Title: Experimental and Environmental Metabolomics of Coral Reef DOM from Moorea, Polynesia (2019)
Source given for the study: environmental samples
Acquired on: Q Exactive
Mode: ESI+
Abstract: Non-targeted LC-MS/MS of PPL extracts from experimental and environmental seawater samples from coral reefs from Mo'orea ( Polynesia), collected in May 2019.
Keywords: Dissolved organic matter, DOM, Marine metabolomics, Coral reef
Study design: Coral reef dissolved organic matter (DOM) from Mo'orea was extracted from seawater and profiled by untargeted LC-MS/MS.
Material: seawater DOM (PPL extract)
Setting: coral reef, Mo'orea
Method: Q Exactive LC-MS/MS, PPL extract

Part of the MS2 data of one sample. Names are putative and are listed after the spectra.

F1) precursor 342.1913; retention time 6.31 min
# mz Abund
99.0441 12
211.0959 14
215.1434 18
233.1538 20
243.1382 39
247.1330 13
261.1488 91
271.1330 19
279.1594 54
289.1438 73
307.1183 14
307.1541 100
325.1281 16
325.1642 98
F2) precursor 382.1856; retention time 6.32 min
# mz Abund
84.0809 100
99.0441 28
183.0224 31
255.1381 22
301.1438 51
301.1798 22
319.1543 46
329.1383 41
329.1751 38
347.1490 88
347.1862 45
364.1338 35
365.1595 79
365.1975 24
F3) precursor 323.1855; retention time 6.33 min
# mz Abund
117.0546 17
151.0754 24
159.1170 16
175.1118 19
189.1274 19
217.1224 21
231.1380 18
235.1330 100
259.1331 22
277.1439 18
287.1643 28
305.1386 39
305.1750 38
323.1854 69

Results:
F1 (342.1913): Likely formula C17H24O6 ([M+NH4]+, ion C17H28NO6+). (p = 0.99)
F2 (382.1856): Ion formula C19H28NO7+; adduct and structure open.
F3 (323.1855): Ion formula C18H27O5+; adduct and structure open.
